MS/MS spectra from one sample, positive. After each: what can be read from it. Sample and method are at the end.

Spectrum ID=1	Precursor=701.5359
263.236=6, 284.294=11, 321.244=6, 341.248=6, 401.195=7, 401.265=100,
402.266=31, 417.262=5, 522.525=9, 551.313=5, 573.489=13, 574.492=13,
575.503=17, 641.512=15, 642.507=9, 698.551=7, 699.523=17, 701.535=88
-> No confident match or formula. RT 15.6 min.

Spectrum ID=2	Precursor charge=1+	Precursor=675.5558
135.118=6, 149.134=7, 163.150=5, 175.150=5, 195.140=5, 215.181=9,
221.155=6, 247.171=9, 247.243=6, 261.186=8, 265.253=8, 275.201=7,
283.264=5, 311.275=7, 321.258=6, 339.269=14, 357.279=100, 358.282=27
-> Ion formula C42H75O6+; adduct and structure open. Class: Steroids and steroid derivatives. RT 15.1 min.
Peak assignments: 357.279 = C24H37O2+ | 339.269 = C24H35O+ | 321.258 = C24H33+ | 311.275 = C23H35+ | 283.264 = C18H35O2+ | 275.201 = C18H27O2+ | 265.253 = C18H33O+ | 261.186 = C17H25O2+ | 247.243 = C18H31+ | 247.171 = C16H23O2+ | 221.155 = C14H21O2+ | 215.181 = C16H23+ | 195.140 = C12H19O2+ | 175.150 = C13H19+ | 163.150 = C12H19+ | 149.134 = C11H17+ | 135.118 = C10H15+

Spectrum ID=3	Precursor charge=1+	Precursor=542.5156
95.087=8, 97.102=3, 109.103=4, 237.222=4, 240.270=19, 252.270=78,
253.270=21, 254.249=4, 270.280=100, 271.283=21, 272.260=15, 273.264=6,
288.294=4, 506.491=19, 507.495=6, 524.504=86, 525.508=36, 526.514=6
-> C33H68NO4+; most likely C33H67NO4 as [M+H]+. No structure assigned. Class: Sphingolipids. RT 16.1 min.
Peak assignments: 524.504 = C33H66NO3+ (loss of H2O) | 272.260 = C16H34NO2+ | 270.280 = C17H36NO+ | 254.249 = C16H32NO+ | 252.270 = C17H34N+ | 240.270 = C16H34N+ | 237.222 = C16H29O+ | 95.087 = C7H11+

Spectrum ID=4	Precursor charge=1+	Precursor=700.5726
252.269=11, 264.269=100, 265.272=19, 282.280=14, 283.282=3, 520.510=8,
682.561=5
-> Head-group and chain ions give hexosylceramide: HexCer 18:1;O2/16:0, C40H77NO8, [M+H]+. RT 15.2 min.
Peak assignments: 520.510 = C34H66NO2+ | 282.280 = C18H36NO+ | 264.269 = C18H34N+ | 252.269 = C17H34N+

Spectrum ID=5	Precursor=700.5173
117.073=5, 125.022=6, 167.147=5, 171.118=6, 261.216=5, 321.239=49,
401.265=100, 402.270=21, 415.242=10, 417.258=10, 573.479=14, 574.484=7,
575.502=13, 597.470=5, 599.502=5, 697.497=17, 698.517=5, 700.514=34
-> Unknown. RT 15.8 min.

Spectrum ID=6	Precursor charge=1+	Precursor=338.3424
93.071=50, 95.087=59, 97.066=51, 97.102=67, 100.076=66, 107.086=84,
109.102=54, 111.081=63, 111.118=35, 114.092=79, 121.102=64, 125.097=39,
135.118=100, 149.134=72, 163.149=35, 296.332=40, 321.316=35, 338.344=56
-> Ion formula C22H44NO+; adduct and structure open. Class: Fatty Acyls. RT 13.7 min.
Peak assignments: 338.344 = C22H44NO+ (precursor) | 321.316 = C22H41O+ (loss of NH3) | 296.332 = C20H42N+ (loss of C2H2O) | 163.149 = C12H19+ | 149.134 = C11H17+ | 135.118 = C10H15+ | 125.097 = C8H13O+ | 121.102 = C9H13+ | 114.092 = C6H12NO+ | 111.118 = C8H15+ | 111.081 = C7H11O+ | 109.102 = C8H13+ | 107.086 = C8H11+ | 100.076 = C5H10NO+ | 97.102 = C7H13+ | 97.066 = C6H9O+ | 95.087 = C7H11+ | 93.071 = C7H9+

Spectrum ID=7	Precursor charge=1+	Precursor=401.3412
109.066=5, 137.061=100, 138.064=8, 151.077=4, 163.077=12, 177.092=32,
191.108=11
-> Ion formula C27H45O2+; adduct and structure open. Class: Prenol lipids. RT 11.6 min.
Peak assignments: 191.108 = C12H15O2+ | 177.092 = C11H13O2+ | 163.077 = C10H11O2+ | 137.061 = C8H9O2+ | 109.066 = C7H9O+

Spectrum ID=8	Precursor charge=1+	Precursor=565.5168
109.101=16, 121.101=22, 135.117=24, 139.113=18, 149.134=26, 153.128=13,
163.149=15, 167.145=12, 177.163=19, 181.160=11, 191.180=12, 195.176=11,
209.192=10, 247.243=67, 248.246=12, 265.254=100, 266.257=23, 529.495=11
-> Ion formula C36H69O4+; adduct and structure open. Class: Fatty Acyls. RT 11.9 min.
Peak assignments: 265.254 = C18H33O+ | 247.243 = C18H31+ | 209.192 = C14H25O+ | 195.176 = C13H23O+ | 191.180 = C14H23+ | 181.160 = C12H21O+ | 167.145 = C11H19O+ | 163.149 = C12H19+ | 153.128 = C10H17O+ | 149.134 = C11H17+ | 139.113 = C9H15O+ | 135.117 = C10H15+ | 121.101 = C9H13+ | 109.101 = C8H13+

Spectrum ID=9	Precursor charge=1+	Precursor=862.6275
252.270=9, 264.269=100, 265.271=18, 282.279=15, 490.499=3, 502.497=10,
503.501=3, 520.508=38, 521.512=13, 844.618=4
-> Hex2Cer 18:1;O2/16:0, C46H87NO13, [M+H]+ (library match). Double-bond positions are not determined. Belongs to dihexosylceramide. RT 14.4 min.
Peak assignments: 844.618 = C46H86NO12+ (loss of H2O) | 490.499 = C33H64NO+ | 282.279 = C18H36NO+ | 264.269 = C18H34N+ | 252.270 = C17H34N+

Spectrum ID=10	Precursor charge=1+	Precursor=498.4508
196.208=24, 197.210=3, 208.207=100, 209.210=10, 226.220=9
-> Ion formula C30H60NO4+; adduct and structure open. RT 14.0 min.
Peak assignments: 208.207 = C14H26N+ | 196.208 = C13H26N+

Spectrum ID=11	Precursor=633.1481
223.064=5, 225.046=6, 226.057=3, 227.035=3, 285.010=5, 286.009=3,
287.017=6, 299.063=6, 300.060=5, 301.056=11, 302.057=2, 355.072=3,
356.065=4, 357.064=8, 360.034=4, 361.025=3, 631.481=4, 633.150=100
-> No annotation. RT 13.2 min.

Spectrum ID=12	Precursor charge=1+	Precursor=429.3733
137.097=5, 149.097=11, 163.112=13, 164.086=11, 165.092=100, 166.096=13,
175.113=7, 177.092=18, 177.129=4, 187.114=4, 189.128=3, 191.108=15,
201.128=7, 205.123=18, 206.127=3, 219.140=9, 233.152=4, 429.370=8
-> Ion formula C29H49O2+; adduct and structure open. Class: Prenol lipids. RT 16.5 min.
Peak assignments: 219.140 = C14H19O2+ | 205.123 = C13H17O2+ | 201.128 = C14H17O+ | 191.108 = C12H15O2+ | 177.092 = C11H13O2+ | 175.113 = C12H15O+ | 165.092 = C10H13O2+ | 163.112 = C11H15O+ | 149.097 = C10H13O+ | 137.097 = C9H13O+
Ranked candidates: 0.12 Cc1c(C)c2c(c(C)c1O)C=CC(C)(CCCC(C)CCCC(C)CCCC(C)C)O2 as [M+H]+ | 0.09 Tocopherylquinone, CC1=C(C)C(=O)C(CCC(C)(O)CCCC(C)CCCC(C)CCCC(C)C)=C(C)C1=O as [M+H-H2O]+ | 0.04 Cc1c(C)c2c(c(C)c1O)CCC(C)(CCCC(C)CCCC(C)CCCC(C)(C)O)O2 as [M+H-H2O]+ | 0.03 13-hydroxy-alpha-tocopherol, Cc1c(C)c2c(c(C)c1O)CCC(C)(CCCC(C)CCCC(C)CCCC(C)CO)O2 as [M+H-H2O]+ | 0.72 none of these

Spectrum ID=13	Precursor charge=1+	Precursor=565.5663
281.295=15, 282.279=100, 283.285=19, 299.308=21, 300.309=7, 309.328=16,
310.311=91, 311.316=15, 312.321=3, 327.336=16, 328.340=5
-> C36H73N2O2+; most likely C36H72N2O2 as [M+H]+. No structure assigned. Class: Fatty Acyls. RT 15.0 min.
Peak assignments: 310.311 = C20H40NO+ | 309.328 = C20H41N2+ | 299.308 = C18H39N2O+ | 282.279 = C18H36NO+ | 281.295 = C18H37N2+
Ranked candidates for C36H72N2O2 [M+H]+: 0.60 N-[2-(hexadecanoylamino)ethyl]octadecanamide, CCCCCCCCCCCCCCCCCC(=O)NCCNC(=O)CCCCCCCCCCCCCCC | 0.40 none of these

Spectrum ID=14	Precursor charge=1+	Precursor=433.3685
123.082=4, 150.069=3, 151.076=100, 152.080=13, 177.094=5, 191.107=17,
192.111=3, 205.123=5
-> C28H49O3+; most likely C28H48O3 as [M+H]+. No structure assigned. Class: Prenol lipids. RT 12.6 min.
Peak assignments: 205.123 = C13H17O2+ | 191.107 = C12H15O2+ | 151.076 = C9H11O2+ | 123.082 = C8H11O+
Ranked candidates for C28H48O3 [M+H]+: 0.30 13'-Hydroxy-gamma-tocopherol, Cc1c(O)cc2c(c1C)OC(C)(CCCC(C)CCCC(C)CCCC(C)CO)CC2 | 0.04 Cc1cc(O)c(C)c2c1OC(C)(CCCC(C)CCCC(C)CCCC(C)CO)CC2 (in silico) | 0.66 none of these

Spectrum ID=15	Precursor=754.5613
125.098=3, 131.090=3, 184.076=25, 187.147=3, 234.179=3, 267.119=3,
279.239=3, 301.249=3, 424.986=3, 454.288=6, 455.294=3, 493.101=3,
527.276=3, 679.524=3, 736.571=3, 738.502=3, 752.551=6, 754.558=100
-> No confident match or formula. RT 13.8 min.

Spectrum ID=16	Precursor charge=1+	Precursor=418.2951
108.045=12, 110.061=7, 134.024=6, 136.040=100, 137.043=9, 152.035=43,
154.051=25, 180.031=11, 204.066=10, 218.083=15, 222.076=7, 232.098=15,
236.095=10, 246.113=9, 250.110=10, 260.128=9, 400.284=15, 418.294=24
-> Ion formula C25H40NO4+; adduct and structure open. Class: Benzene and substituted derivatives. RT 11.5 min.
Peak assignments: 418.294 = C25H40NO4+ (precursor) | 400.284 = C25H38NO3+ (loss of H2O) | 260.128 = C15H18NO3+ | 250.110 = C13H16NO4+ | 246.113 = C14H16NO3+ | 236.095 = C12H14NO4+ | 232.098 = C13H14NO3+ | 218.083 = C12H12NO3+ | 204.066 = C11H10NO3+ | 180.031 = C8H6NO4+ | 154.051 = C7H8NO3+ | 152.035 = C7H6NO3+ | 136.040 = C7H6NO2+ | 134.024 = C7H4NO2+ | 110.061 = C6H8NO+ | 108.045 = C6H6NO+

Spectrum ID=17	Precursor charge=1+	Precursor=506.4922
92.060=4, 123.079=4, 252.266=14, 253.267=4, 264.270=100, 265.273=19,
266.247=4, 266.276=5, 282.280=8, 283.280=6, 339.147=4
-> Level 3: Cer 18:1;O2/15:0 | C33H65NO3 | [M+H-H2O]+. RT 16.3 min.
Peak assignments: 282.280 = C18H36NO+ | 264.270 = C18H34N+

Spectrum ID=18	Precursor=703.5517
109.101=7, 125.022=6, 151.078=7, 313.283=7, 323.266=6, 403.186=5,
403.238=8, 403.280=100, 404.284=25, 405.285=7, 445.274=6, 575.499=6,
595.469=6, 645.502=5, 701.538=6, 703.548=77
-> Unknown. RT 16.3 min.

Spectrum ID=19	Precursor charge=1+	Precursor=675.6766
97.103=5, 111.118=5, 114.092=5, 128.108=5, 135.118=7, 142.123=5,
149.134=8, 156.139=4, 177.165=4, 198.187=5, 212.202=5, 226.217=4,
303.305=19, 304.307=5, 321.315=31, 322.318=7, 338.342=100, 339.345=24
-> Ion formula C44H87N2O2+; adduct and structure open. Class: Fatty Acyls. RT 13.7 min.
Peak assignments: 338.342 = C22H44NO+ | 321.315 = C22H41O+ | 303.305 = C22H39+ | 226.217 = C14H28NO+ | 212.202 = C13H26NO+ | 198.187 = C12H24NO+ | 177.165 = C13H21+ | 156.139 = C9H18NO+ | 149.134 = C11H17+ | 142.123 = C8H16NO+ | 135.118 = C10H15+ | 128.108 = C7H14NO+ | 114.092 = C6H12NO+ | 111.118 = C8H15+ | 97.103 = C7H13+

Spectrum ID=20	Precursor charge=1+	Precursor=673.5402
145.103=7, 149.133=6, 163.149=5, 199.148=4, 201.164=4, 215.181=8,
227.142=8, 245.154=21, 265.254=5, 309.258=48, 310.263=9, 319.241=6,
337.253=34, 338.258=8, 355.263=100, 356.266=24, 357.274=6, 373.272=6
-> C42H73O6+; most likely C42H72O6 as [M+H]+. No structure assigned. Class: Steroids and steroid derivatives. RT 14.6 min.
Peak assignments: 355.263 = C24H35O2+ | 337.253 = C24H33O+ | 309.258 = C23H33+ | 265.254 = C18H33O+ | 245.154 = C16H21O2+ | 215.181 = C16H23+ | 201.164 = C15H21+ | 199.148 = C15H19+ | 163.149 = C12H19+ | 149.133 = C11H17+ | 145.103 = C11H13+
Ranked candidates for C42H72O6 [M+H]+: 0.09 CCCCCCC(O)CCCCCCCCCCC(=O)OC1CCC2(C)C(CCC3C2CC(=O)C2(C)C(C(C)CCC(=O)O)CCC32)C1 (in silico) | 0.07 CCCCCCCCC=CCCCCCCCC(=O)OC1CCC2(C)C(C1)CC(O)C1C2CC(O)C2(C)C(C(C)CCC(=O)O)CCC12 | 0.84 none of these

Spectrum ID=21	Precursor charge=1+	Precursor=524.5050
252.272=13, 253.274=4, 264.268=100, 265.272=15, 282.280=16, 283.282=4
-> Lipid: Cer 18:1;O2/15:0 (C33H65NO3, [M+H]+). Double-bond positions are not determined. RT 16.3 min.
Peak assignments: 282.280 = C18H36NO+

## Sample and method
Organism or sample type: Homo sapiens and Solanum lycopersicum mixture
Mass spectrometer: maXis
Preparation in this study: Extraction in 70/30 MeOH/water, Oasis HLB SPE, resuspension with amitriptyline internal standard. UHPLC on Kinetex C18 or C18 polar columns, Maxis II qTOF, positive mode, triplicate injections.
Serum percent: 0
Extract: 70/30 methanol/water, SPE Oasis HLB
Material: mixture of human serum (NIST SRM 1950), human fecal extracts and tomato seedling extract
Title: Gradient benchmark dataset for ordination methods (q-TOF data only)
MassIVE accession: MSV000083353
